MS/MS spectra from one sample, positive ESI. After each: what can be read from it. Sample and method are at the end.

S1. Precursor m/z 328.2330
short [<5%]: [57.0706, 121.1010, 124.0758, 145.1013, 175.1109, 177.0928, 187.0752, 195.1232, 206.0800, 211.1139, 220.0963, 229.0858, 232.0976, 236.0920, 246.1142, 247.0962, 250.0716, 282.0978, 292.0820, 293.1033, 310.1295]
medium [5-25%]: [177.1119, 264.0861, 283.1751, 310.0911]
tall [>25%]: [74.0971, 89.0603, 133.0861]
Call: Ion formula C14H34NO7+; adduct and structure open. Likely class: Organooxygen compounds. RT 2.2 min.
Peak formulas, by exact mass: 283.1751 = C12H27O7+ (loss of C2H7N); 195.1232 = C8H19O5+; 177.1119 = C8H17O4+; 133.0861 = C6H13O3+; 89.0603 = C4H9O2+

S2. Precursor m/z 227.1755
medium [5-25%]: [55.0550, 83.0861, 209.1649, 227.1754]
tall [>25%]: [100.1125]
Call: Ion formula C12H23N2O2+; adduct and structure open. RT 2.2 min.
Peak formulas, by exact mass: 227.1754 = C12H23N2O2+ precursor; 209.1649 = C12H21N2O+ (loss of H2O); 100.1125 = C6H14N+; 83.0861 = C6H11+; 55.0550 = C4H7+

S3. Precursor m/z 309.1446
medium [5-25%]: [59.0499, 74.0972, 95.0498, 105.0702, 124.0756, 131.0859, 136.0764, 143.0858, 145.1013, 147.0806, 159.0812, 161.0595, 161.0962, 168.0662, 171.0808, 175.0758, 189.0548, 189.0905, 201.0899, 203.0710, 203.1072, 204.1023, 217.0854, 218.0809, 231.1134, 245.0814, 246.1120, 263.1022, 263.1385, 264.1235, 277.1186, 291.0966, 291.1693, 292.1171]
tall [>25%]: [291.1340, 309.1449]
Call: Ion formula C15H21N2O5+; adduct and structure open. RT 2.3 min.
Peak formulas, by exact mass: 309.1449 = C15H21N2O5+ precursor; 291.1340 = C15H19N2O4+ (loss of H2O); 277.1186 = C14H17N2O4+ (loss of CH4O); 264.1235 = C14H18NO4+ (loss of CH3NO); 245.0814 = C14H13O4+ (loss of CH8N2O); 231.1134 = C13H15N2O2+ (loss of C2H6O3); 218.0809 = C12H12NO3+ (loss of C3H9NO2); 204.1023 = C12H14NO2+; 203.1072 = C13H15O2+; 203.0710 = C12H11O3+; 189.0548 = C11H9O3+; 175.0758 = C11H11O2+; 171.0808 = C12H11O+; 168.0662 = C8H10NO3+; 161.0962 = C11H13O+; 161.0595 = C10H9O2+; 159.0812 = C11H11O+; 147.0806 = C10H11O+; 145.1013 = C11H13+; 143.0858 = C11H11+; 136.0764 = C8H10NO+; 131.0859 = C10H11+; 124.0756 = C7H10NO+; 105.0702 = C8H9+; 95.0498 = C6H7O+; 74.0972 = C4H12N+; 59.0499 = C3H7O+

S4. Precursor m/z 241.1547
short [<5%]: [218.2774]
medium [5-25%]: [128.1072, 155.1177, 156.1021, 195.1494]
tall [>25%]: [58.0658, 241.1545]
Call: Ion formula C12H21N2O3+; adduct and structure open. RT 2.3 min.
Peak formulas, by exact mass: 241.1545 = C12H21N2O3+ precursor; 195.1494 = C11H19N2O+ (loss of CH2O2); 156.1021 = C8H14NO2+ (loss of C4H7NO); 155.1177 = C8H15N2O+ (loss of C4H6O2); 128.1072 = C7H14NO+; 58.0658 = C3H8N+

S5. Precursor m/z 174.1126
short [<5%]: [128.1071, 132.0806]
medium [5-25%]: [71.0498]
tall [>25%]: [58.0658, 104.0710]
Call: C8H16NO3+; most likely C8H15NO3 as [M+H]+. No structure assigned. Likely class: Carboxylic acids and derivatives. RT 2.3 min.
Peak formulas, by exact mass: 104.0710 = C4H10NO2+ (loss of C4H6O); 71.0498 = C4H7O+; 58.0658 = C3H8N+

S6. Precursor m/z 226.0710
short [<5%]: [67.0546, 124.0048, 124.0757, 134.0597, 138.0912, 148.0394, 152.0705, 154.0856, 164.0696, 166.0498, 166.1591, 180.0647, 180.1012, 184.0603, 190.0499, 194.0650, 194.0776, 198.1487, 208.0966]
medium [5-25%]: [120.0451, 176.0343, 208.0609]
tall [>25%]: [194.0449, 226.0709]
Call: C10H12NO5+; most likely C10H11NO5 as [M+H]+. No structure assigned. RT 2.3 min.
Peak formulas, by exact mass: 226.0709 = C10H12NO5+ precursor; 208.0609 = C10H10NO4+ (loss of H2O); 194.0449 = C9H8NO4+ (loss of CH4O); 176.0343 = C9H6NO3+ (loss of CH6O2); 120.0451 = C7H6NO+

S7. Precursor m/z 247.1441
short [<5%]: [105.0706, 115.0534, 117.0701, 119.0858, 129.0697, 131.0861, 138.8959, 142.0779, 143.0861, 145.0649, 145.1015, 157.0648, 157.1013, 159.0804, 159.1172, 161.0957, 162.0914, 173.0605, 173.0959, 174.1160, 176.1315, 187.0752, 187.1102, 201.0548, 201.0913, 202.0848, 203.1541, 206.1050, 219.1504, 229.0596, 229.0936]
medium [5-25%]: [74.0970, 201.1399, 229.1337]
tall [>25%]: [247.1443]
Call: Ion formula C14H19N2O2+; adduct and structure open. RT 2.3 min.
Peak formulas, by exact mass: 247.1443 = C14H19N2O2+ precursor; 229.1337 = C14H17N2O+ (loss of H2O); 219.1504 = C13H19N2O+ (loss of CO); 203.1541 = C13H19N2+ (loss of CO2); 201.1399 = C13H17N2+ (loss of CH2O2); 201.0913 = C13H13O2+ (loss of CH6N2); 187.0752 = C12H11O2+ (loss of C2H8N2); 173.0959 = C12H13O+ (loss of C2H6N2O); 173.0605 = C11H9O2+ (loss of C3H10N2); 161.0957 = C11H13O+ (loss of C3H6N2O); 159.1172 = C12H15+ (loss of C2H4N2O2); 159.0804 = C11H11O+ (loss of C3H8N2O); 157.1013 = C12H13+ (loss of C2H6N2O2); 157.0648 = C11H9O+ (loss of C3H10N2O); 145.1015 = C11H13+; 145.0649 = C10H9O+; 143.0861 = C11H11+; 131.0861 = C10H11+; 129.0697 = C10H9+; 119.0858 = C9H11+; 117.0701 = C9H9+; 105.0706 = C8H9+; 74.0970 = C4H12N+

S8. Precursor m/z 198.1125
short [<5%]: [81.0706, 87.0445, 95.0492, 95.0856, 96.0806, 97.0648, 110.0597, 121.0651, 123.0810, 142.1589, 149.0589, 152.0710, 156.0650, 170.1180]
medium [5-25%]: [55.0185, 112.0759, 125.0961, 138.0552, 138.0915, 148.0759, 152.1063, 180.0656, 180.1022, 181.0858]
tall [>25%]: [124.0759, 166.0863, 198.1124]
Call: Ion formula C10H16NO3+; adduct and structure open. RT 2.3 min.
Peak formulas, by exact mass: 198.1124 = C10H16NO3+ precursor; 181.0858 = C10H13O3+ (loss of NH3); 180.1022 = C10H14NO2+ (loss of H2O); 170.1180 = C9H16NO2+ (loss of CO); 166.0863 = C9H12NO2+ (loss of CH4O); 152.0710 = C8H10NO2+ (loss of C2H6O); 148.0759 = C9H10NO+ (loss of CH6O2); 138.0915 = C8H12NO+ (loss of C2H4O2); 138.0552 = C7H8NO2+ (loss of C3H8O); 125.0961 = C8H13O+ (loss of C2H3NO2); 124.0759 = C7H10NO+ (loss of C3H6O2); 123.0810 = C8H11O+ (loss of C2H5NO2); 121.0651 = C8H9O+ (loss of C2H7NO2); 112.0759 = C6H10NO+ (loss of C4H6O2); 110.0597 = C6H8NO+ (loss of C4H8O2); 97.0648 = C6H9O+; 96.0806 = C6H10N+; 95.0856 = C7H11+; 95.0492 = C6H7O+; 87.0445 = C4H7O2+; 81.0706 = C6H9+; 55.0185 = C3H3O+

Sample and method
Source given for the study: environmental samples
Mass spectrometer: Q Exactive
Preparation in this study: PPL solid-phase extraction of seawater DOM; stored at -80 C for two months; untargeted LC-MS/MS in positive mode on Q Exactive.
Method: LC-MS/MS positive mode, Q Exactive
Material: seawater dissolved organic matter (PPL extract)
Setting: CTD cast seawater
Dataset: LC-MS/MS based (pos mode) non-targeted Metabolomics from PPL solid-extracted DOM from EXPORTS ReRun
